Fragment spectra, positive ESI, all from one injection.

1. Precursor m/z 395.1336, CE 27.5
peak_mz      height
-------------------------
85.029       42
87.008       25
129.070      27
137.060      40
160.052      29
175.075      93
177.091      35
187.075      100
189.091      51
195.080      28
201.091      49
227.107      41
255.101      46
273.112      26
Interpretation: The ion is C19H23O9+. Estimated probability 0.99.
Annotated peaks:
- 85.029 C4H5O2+
- 87.008 C3H3O3+
- 129.070 C10H9+
- 137.060 C8H9O2+
- 160.052 C10H8O2+•
- 175.075 C11H11O2+
- 177.091 C11H13O2+
- 187.075 C12H11O2+
- 189.091 C12H13O2+
- 195.080 C14H11O+
- 201.091 C13H13O2+
- 227.107 C15H15O2+
- 255.101 C16H15O3+
- 273.112 C16H17O4+

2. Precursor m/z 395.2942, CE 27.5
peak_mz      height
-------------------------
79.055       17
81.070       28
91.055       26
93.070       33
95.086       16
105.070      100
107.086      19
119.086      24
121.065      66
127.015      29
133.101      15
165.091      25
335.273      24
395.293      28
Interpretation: Tentative composition C27H39O2+. Estimated probability 0.87.
Annotated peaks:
- 79.055 C6H7+
- 81.070 C6H9+
- 91.055 C7H7+
- 93.070 C7H9+
- 95.086 C7H11+
- 105.070 C8H9+
- 107.086 C8H11+
- 119.086 C9H11+
- 121.065 C8H9O+
- 133.101 C10H13+
- 165.091 C10H13O2+
- 335.273 C25H35+ (C2H4O2 lost)
- 395.293 C27H39O2+ (precursor)
Possible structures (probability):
- Calcipotriol, C=C1C(=CC=C2CCCC3(C)C2CCC3C(C)C=CC(O)C2CC2)CC(O)CC1O as [M+H-H2O]+ (20%)
- C#CCCC#CC(C)(O)C1CCC2C3CC=C4CC(O)CCC4(C)C3CCC21C as [M+H]+ (4%)
- something else (76%)

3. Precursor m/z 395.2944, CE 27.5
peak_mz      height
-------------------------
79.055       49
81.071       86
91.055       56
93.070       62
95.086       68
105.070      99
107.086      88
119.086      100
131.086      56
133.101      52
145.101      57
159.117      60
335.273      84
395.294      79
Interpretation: The ion is C27H39O2+. Estimated probability 1.00.
Annotated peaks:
- 79.055 C6H7+
- 81.071 C6H9+
- 91.055 C7H7+
- 93.070 C7H9+
- 95.086 C7H11+
- 105.070 C8H9+
- 107.086 C8H11+
- 119.086 C9H11+
- 131.086 C10H11+
- 133.101 C10H13+
- 145.101 C11H13+
- 159.117 C12H15+
- 335.273 C25H35+ (C2H4O2 lost)
- 395.294 C27H39O2+ (precursor)

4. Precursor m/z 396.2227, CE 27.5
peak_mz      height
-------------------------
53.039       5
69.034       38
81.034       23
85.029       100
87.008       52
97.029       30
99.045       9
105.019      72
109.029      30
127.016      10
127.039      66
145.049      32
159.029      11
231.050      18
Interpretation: Ion C17H34NO9+, likely [M+NH4]+ of C17H30O9; structure open. Estimated probability 0.98.
Annotated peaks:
- 53.039 C4H5+
- 69.034 C4H5O+
- 81.034 C5H5O+
- 85.029 C4H5O2+
- 87.008 C3H3O3+
- 97.029 C5H5O2+
- 99.045 C5H7O2+
- 105.019 C3H5O4+
- 109.029 C6H5O2+
- 127.039 C6H7O3+
- 145.049 C6H9O4+
- 159.029 C6H7O5+
Possible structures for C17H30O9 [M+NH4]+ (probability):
- CCCCCCCCOC1OC(COC(=O)CC(=O)O)C(O)C(O)C1O (in silico) (17%)
- something else (83%)

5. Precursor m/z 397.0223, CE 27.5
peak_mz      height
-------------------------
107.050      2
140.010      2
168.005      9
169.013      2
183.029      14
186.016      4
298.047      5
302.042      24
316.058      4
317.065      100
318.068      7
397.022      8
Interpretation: Ion C16H13O10S+, likely [M+H]+ of C16H12O10S; structure open. Estimated probability 0.96.
Annotated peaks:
- 183.029 C8H7O5+
- 302.042 C15H10O7+•
- 317.065 C16H13O7+ (SO3 lost)
- 397.022 C16H13O10S+ (precursor)

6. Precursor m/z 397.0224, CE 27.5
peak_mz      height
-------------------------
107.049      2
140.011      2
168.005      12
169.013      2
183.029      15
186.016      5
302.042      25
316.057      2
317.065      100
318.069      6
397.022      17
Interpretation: Ion C16H13O10S+, likely [M+H]+ of C16H12O10S; structure open. Estimated probability 0.96.
Annotated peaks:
- 168.005 C7H4O5+•
- 183.029 C8H7O5+
- 302.042 C15H10O7+•
- 317.065 C16H13O7+ (SO3 lost)
- 397.022 C16H13O10S+ (precursor)

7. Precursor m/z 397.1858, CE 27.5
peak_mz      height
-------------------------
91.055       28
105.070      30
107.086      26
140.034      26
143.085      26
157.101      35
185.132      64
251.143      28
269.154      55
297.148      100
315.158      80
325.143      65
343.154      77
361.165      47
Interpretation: Ion C20H29O8+, likely [M+H]+ of C20H28O8; structure open. Estimated probability 0.98.
Annotated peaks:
- 91.055 C7H7+
- 105.070 C8H9+
- 107.086 C8H11+
- 143.085 C11H11+
- 157.101 C12H13+
- 185.132 C14H17+
- 251.143 C18H19O+
- 269.154 C18H21O2+
- 297.148 C19H21O3+
- 325.143 C20H21O4+ (H8O4 lost)
- 343.154 C20H23O5+ (3 H2O lost)
- 361.165 C20H25O6+ (2 H2O lost)

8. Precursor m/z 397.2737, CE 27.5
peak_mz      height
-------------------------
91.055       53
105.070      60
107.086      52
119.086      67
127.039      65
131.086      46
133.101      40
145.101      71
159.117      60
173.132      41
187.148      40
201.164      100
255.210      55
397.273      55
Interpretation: The ion is C26H37O3+. Estimated probability 0.99.
Annotated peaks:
- 91.055 C7H7+
- 105.070 C8H9+
- 107.086 C8H11+
- 119.086 C9H11+
- 127.039 C6H7O3+
- 131.086 C10H11+
- 133.101 C10H13+
- 145.101 C11H13+
- 159.117 C12H15+
- 173.132 C13H17+
- 187.148 C14H19+
- 201.164 C15H21+
- 255.210 C19H27+
- 397.273 C26H37O3+ (precursor)

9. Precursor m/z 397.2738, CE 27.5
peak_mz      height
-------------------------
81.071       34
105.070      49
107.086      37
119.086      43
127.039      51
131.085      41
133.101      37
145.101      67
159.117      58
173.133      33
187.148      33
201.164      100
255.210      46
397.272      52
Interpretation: The ion is C26H37O3+. Estimated probability 0.99.
Annotated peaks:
- 81.071 C6H9+
- 105.070 C8H9+
- 107.086 C8H11+
- 119.086 C9H11+
- 127.039 C6H7O3+
- 131.085 C10H11+
- 133.101 C10H13+
- 145.101 C11H13+
- 159.117 C12H15+
- 173.133 C13H17+
- 187.148 C14H19+
- 201.164 C15H21+
- 255.210 C19H27+
- 397.272 C26H37O3+ (precursor)

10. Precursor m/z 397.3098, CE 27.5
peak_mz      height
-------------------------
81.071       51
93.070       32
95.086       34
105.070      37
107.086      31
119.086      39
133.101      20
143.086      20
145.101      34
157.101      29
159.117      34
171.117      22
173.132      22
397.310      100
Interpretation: The ion is C27H41O2+. Estimated probability 1.00.
Annotated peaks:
- 81.071 C6H9+
- 93.070 C7H9+
- 95.086 C7H11+
- 105.070 C8H9+
- 107.086 C8H11+
- 119.086 C9H11+
- 133.101 C10H13+
- 143.086 C11H11+
- 145.101 C11H13+
- 157.101 C12H13+
- 159.117 C12H15+
- 171.117 C13H15+
- 173.132 C13H17+
- 397.310 C27H41O2+ (precursor)

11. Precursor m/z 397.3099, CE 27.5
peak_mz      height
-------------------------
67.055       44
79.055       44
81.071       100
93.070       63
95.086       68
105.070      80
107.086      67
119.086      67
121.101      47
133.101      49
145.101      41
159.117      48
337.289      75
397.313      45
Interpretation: The ion is C27H41O2+. Class: Steroids and steroid derivatives. Estimated probability 1.00.
Annotated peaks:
- 67.055 C5H7+
- 79.055 C6H7+
- 81.071 C6H9+
- 93.070 C7H9+
- 95.086 C7H11+
- 105.070 C8H9+
- 107.086 C8H11+
- 119.086 C9H11+
- 121.101 C9H13+
- 133.101 C10H13+
- 145.101 C11H13+
- 159.117 C12H15+
- 337.289 C25H37+ (C2H4O2 lost)
- 397.313 C27H41O2+ (precursor)
Possible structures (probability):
- 3beta,7alpha-Dihydroxy-5-cholestenoate, CC(CCCC(C)C1CCC2C3C(O)C=C4CC(O)CCC4(C)C3CCC12C)C(=O)O as [M+H-2H2O]+ (22%)
- CC(CCCC(C)C1CCC2C3C=CC4=CC(O)CCC4(C)C3CCC12C)C(=O)O as [M+H-H2O]+ (4%)
- 3beta,4beta-dihydroxycholest-5-en-26-oate, CC(CCCC(C)C1CCC2C3CC=C4C(O)C(O)CCC4(C)C3CCC12C)C(=O)O as [M+H-2H2O]+ (4%)
- something else (70%)

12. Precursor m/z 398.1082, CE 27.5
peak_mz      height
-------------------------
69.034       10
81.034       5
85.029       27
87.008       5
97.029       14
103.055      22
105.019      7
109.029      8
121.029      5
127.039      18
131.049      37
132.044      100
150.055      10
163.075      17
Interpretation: The ion is C17H20NO10+. Estimated probability 0.99.
Annotated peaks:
- 69.034 C4H5O+
- 81.034 C5H5O+
- 85.029 C4H5O2+
- 87.008 C3H3O3+
- 97.029 C5H5O2+
- 103.055 C8H7+
- 105.019 C3H5O4+
- 109.029 C6H5O2+
- 121.029 C7H5O2+
- 127.039 C6H7O3+
- 131.049 C9H7O+
- 132.044 C8H6NO+
- 150.055 C8H8NO2+
- 163.075 C10H11O2+

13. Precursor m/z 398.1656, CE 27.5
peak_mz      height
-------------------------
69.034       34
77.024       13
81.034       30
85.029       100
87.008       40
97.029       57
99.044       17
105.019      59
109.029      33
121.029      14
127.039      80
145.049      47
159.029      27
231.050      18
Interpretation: Ion C15H28NO11+, likely [M+NH4]+ of C15H24O11; structure open. Estimated probability 0.95.
Annotated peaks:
- 69.034 C4H5O+
- 77.024 C2H5O3+
- 81.034 C5H5O+
- 85.029 C4H5O2+
- 87.008 C3H3O3+
- 97.029 C5H5O2+
- 99.044 C5H7O2+
- 105.019 C3H5O4+
- 109.029 C6H5O2+
- 121.029 C7H5O2+
- 127.039 C6H7O3+
- 145.049 C6H9O4+
- 159.029 C6H7O5+

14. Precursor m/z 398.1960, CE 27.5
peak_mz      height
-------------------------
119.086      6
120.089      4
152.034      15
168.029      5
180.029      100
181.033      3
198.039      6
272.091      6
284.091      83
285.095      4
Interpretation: Formula only (level 4): C23H27NO5, [M+H]+.
Annotated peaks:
- 119.086 C9H11+
- 152.034 C7H6NO3+
- 168.029 C7H6NO4+
- 180.029 C8H6NO4+
- 198.039 C8H8NO5+
- 284.091 C16H14NO4+

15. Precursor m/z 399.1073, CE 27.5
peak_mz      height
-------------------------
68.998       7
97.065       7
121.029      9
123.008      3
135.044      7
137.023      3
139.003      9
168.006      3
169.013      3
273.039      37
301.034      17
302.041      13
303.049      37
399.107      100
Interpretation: Ion C21H19O8+, likely [M+H]+ of C21H18O8; structure open. Class: Flavonoids. Estimated probability 0.96.
Annotated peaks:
- 68.998 C3HO2+
- 97.065 C6H9O+
- 121.029 C7H5O2+
- 135.044 C8H7O2+
- 137.023 C7H5O3+
- 169.013 C7H5O5+
- 273.039 C14H9O6+
- 301.034 C15H9O7+ (C6H10O lost)
- 303.049 C15H11O7+ (C6H8O lost)
- 399.107 C21H19O8+ (precursor)

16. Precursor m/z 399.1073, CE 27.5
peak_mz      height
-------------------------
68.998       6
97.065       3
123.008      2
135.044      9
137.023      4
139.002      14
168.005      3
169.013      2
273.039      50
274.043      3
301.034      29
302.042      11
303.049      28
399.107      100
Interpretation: Ion C21H19O8+, likely [M+H]+ of C21H18O8; structure open. Estimated probability 0.95.
Annotated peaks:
- 68.998 C3HO2+
- 97.065 C6H9O+
- 135.044 C8H7O2+
- 137.023 C7H5O3+
- 273.039 C14H9O6+
- 301.034 C15H9O7+ (C6H10O lost)
- 302.042 C15H10O7+•
- 303.049 C15H11O7+ (C6H8O lost)
- 399.107 C21H19O8+ (precursor)

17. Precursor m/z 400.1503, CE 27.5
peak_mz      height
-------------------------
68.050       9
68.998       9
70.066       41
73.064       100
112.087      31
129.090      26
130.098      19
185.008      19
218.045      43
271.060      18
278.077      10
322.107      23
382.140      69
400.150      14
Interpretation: Ion C20H22N3O6+, likely [M+H]+ of C20H21N3O6; structure open. Estimated probability 0.97.
Annotated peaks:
- 68.050 C4H6N+
- 68.998 C3HO2+
- 70.066 C4H8N+
- 73.064 C4H9O+
- 112.087 C5H10N3+
- 130.098 C5H12N3O+
- 185.008 C7H5O6+
- 218.045 C11H8NO4+
- 278.077 C12H12N3O5+
- 322.107 C19H16NO4+ (CH6N2O2 lost)
- 382.140 C20H20N3O5+ (H2O lost)
- 400.150 C20H22N3O6+ (precursor)

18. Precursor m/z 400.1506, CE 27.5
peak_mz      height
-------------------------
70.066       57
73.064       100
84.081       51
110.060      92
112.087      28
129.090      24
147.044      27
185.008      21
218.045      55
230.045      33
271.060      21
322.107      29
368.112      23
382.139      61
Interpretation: Ion C20H22N3O6+, likely [M+H]+ of C20H21N3O6; structure open. Estimated probability 0.91.
Annotated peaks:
- 70.066 C4H8N+
- 73.064 C4H9O+
- 84.081 C5H10N+
- 110.060 C6H8NO+
- 112.087 C5H10N3+
- 147.044 C9H7O2+
- 185.008 C7H5O6+
- 218.045 C11H8NO4+
- 230.045 C12H8NO4+
- 271.060 C15H11O5+
- 322.107 C19H16NO4+ (CH6N2O2 lost)
- 382.139 C20H20N3O5+ (H2O lost)

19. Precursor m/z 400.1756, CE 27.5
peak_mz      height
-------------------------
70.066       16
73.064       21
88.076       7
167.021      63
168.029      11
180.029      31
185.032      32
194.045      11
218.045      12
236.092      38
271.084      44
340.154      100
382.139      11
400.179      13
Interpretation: Ion C22H26NO6+, likely [M+H]+ of C22H25NO6; structure open. Estimated probability 0.71.
Annotated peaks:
- 70.066 C4H8N+
- 73.064 C4H9O+
- 88.076 C4H10NO+
- 167.021 C7H5NO4+•
- 168.029 C7H6NO4+
- 180.029 C8H6NO4+
- 185.032 C7H7NO5+•
- 194.045 C9H8NO4+
- 218.045 C11H8NO4+
- 236.092 C12H14NO4+
- 271.084 C15H13NO4+•
- 340.154 C20H22NO4+ (C2H4O2 lost)
- 400.179 C22H26NO6+ (precursor)

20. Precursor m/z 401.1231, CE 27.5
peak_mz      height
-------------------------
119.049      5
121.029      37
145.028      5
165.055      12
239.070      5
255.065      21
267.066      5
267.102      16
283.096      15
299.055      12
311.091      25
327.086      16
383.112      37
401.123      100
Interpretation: Level 4: C21H21O8+.
Annotated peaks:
- 119.049 C8H7O+
- 121.029 C7H5O2+
- 145.028 C9H5O2+
- 165.055 C9H9O3+
- 239.070 C15H11O3+
- 255.065 C15H11O4+
- 267.066 C16H11O4+
- 267.102 C17H15O3+
- 283.096 C17H15O4+
- 299.055 C16H11O6+
- 311.091 C18H15O5+ (C3H6O3 lost)
- 327.086 C18H15O6+ (C3H6O2 lost)
- 383.112 C21H19O7+ (H2O lost)
- 401.123 C21H21O8+ (precursor)

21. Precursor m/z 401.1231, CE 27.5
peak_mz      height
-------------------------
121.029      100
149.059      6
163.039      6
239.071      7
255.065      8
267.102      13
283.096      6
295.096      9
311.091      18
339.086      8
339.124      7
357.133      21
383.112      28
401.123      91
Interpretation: The ion is C21H21O8+. Estimated probability 1.00.
Annotated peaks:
- 121.029 C7H5O2+
- 149.059 C9H9O2+
- 163.039 C9H7O3+
- 239.071 C15H11O3+
- 255.065 C15H11O4+
- 267.102 C17H15O3+
- 283.096 C17H15O4+
- 295.096 C18H15O4+
- 311.091 C18H15O5+ (C3H6O3 lost)
- 339.086 C19H15O6+ (C2H6O2 lost)
- 339.124 C20H19O5+ (CH2O3 lost)
- 357.133 C20H21O6+ (CO2 lost)
- 383.112 C21H19O7+ (H2O lost)
- 401.123 C21H21O8+ (precursor)

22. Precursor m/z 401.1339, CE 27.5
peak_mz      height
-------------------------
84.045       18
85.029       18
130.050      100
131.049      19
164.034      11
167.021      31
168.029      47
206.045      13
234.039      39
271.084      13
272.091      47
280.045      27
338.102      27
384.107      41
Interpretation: Ion C20H21N2O7+, likely [M+H]+ of C20H20N2O7; structure open. Estimated probability 0.99.
Annotated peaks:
- 84.045 C4H6NO+
- 85.029 C4H5O2+
- 130.050 C5H8NO3+
- 131.049 C9H7O+
- 164.034 C8H6NO3+
- 167.021 C7H5NO4+•
- 168.029 C7H6NO4+
- 206.045 C10H8NO4+
- 234.039 C11H8NO5+
- 271.084 C15H13NO4+•
- 272.091 C15H14NO4+
- 280.045 C12H10NO7+
- 338.102 C19H16NO5+ (CH5NO2 lost)
- 384.107 C20H18NO7+ (NH3 lost)

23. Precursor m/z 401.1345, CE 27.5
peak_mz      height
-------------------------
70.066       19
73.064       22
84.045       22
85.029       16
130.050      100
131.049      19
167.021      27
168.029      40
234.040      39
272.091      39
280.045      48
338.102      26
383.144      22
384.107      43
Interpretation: Ion C20H21N2O7+, likely [M+H]+ of C20H20N2O7; structure open. Estimated probability 0.98.
Annotated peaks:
- 70.066 C4H8N+
- 73.064 C4H9O+
- 84.045 C4H6NO+
- 85.029 C4H5O2+
- 130.050 C5H8NO3+
- 131.049 C9H7O+
- 167.021 C7H5NO4+•
- 168.029 C7H6NO4+
- 234.040 C11H8NO5+
- 272.091 C15H14NO4+
- 280.045 C12H10NO7+
- 338.102 C19H16NO5+ (CH5NO2 lost)

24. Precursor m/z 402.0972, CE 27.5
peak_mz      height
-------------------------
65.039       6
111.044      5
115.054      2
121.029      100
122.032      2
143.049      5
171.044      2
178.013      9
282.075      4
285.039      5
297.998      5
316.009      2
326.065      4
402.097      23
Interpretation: No annotation.

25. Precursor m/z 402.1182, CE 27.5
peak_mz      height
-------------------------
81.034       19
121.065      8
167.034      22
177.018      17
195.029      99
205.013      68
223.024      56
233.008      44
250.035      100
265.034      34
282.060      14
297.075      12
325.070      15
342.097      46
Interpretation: Tentative composition C20H20NO8+. Estimated probability 0.60.
Annotated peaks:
- 81.034 C5H5O+
- 121.065 C8H9O+
- 167.034 C8H7O4+
- 177.018 C9H5O4+
- 195.029 C9H7O5+
- 223.024 C10H7O6+
- 250.035 C11H8NO6+
- 265.034 C12H9O7+
- 282.060 C12H12NO7+
- 297.075 C17H13O5+
- 325.070 C18H13O6+ (C2H7NO2 lost)
- 342.097 C18H16NO6+ (C2H4O2 lost)

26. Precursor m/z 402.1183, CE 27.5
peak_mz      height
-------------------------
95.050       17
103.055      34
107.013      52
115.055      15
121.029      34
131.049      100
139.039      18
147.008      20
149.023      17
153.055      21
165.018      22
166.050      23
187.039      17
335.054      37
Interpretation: Precursor ion composition C20H20NO8+; no structure assigned.
Annotated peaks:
- 95.050 C6H7O+
- 103.055 C8H7+
- 115.055 C9H7+
- 121.029 C7H5O2+
- 131.049 C9H7O+
- 139.039 C7H7O3+
- 149.023 C8H5O3+
- 153.055 C8H9O3+
- 165.018 C8H5O4+
- 166.050 C8H8NO3+
- 187.039 C11H7O3+
- 335.054 C19H11O6+ (CH9NO2 lost)

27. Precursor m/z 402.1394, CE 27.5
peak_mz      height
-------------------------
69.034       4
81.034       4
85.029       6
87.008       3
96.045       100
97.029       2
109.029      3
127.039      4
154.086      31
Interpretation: Tentative composition C17H24NO10+. Estimated probability 0.58.
Annotated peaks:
- 81.034 C5H5O+
- 85.029 C4H5O2+
- 96.045 C5H6NO+
- 127.039 C6H7O3+
- 154.086 C8H12NO2+

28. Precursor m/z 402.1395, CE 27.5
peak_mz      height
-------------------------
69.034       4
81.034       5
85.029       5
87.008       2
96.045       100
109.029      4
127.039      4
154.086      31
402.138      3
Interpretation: Tentative composition C17H24NO10+. Estimated probability 0.58.
Annotated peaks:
- 81.034 C5H5O+
- 85.029 C4H5O2+
- 96.045 C5H6NO+
- 127.039 C6H7O3+
- 154.086 C8H12NO2+
- 402.138 C17H24NO10+ (precursor)

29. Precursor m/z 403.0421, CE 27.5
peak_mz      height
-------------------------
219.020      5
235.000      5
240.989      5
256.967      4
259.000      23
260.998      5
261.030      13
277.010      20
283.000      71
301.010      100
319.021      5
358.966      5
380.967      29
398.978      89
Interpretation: No annotation.

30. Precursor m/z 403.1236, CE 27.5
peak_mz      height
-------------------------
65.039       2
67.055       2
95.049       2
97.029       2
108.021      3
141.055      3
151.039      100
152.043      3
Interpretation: Unassigned.

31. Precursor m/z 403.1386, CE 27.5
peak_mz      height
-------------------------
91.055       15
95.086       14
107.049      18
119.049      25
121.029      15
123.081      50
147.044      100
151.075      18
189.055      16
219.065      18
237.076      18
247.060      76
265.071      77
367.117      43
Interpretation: Ion C21H23O8+, likely [M+H]+ of C21H22O8; structure open. Estimated probability 0.95.
Annotated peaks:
- 91.055 C7H7+
- 95.086 C7H11+
- 107.049 C7H7O+
- 119.049 C8H7O+
- 121.029 C7H5O2+
- 123.081 C8H11O+
- 147.044 C9H7O2+
- 151.075 C9H11O2+
- 189.055 C11H9O3+
- 219.065 C12H11O4+
- 237.076 C12H13O5+
- 247.060 C13H11O5+
- 265.071 C13H13O6+
- 367.117 C21H19O6+ (2 H2O lost)

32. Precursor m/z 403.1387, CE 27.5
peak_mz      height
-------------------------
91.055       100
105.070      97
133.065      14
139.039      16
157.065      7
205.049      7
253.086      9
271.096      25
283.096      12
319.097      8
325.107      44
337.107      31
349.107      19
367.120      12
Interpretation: The ion is C21H23O8+. Estimated probability 0.97.
Annotated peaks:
- 91.055 C7H7+
- 105.070 C8H9+
- 133.065 C9H9O+
- 139.039 C7H7O3+
- 157.065 C11H9O+
- 205.049 C11H9O4+
- 253.086 C16H13O3+
- 271.096 C16H15O4+
- 283.096 C17H15O4+
- 319.097 C20H15O4+ (CH8O4 lost)
- 325.107 C19H17O5+ (C2H6O3 lost)
- 337.107 C20H17O5+ (CH6O3 lost)
- 349.107 C21H17O5+ (3 H2O lost)
Possible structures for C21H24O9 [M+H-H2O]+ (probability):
- O=C(CCc1ccccc1)c1c(O)cc(O)c(C2OC(CO)C(O)C(O)C2O)c1O (30%)
- 4-Deoxyphloridzin, O=C(CCc1ccccc1)c1c(O)cc(O)cc1OC1OC(CO)C(O)C(O)C1O (11%)
- something else (59%)

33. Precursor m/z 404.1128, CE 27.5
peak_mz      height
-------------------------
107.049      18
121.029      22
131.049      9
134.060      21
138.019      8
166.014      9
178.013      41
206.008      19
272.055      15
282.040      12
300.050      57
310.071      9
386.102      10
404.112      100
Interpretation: Tentative composition C23H18NO6+. Estimated probability 0.83.
Annotated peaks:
- 107.049 C7H7O+
- 121.029 C7H5O2+
- 131.049 C9H7O+
- 134.060 C8H8NO+
- 138.019 C6H4NO3+
- 166.014 C7H4NO4+
- 272.055 C14H10NO5+
- 282.040 C15H8NO5+
- 300.050 C15H10NO6+
- 310.071 C17H12NO5+ (C6H6O lost)
- 386.102 C23H16NO5+ (H2O lost)
- 404.112 C23H18NO6+ (precursor)

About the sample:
Source given for the study: Scutellaria barbata
Acquired on: Q Exactive
Data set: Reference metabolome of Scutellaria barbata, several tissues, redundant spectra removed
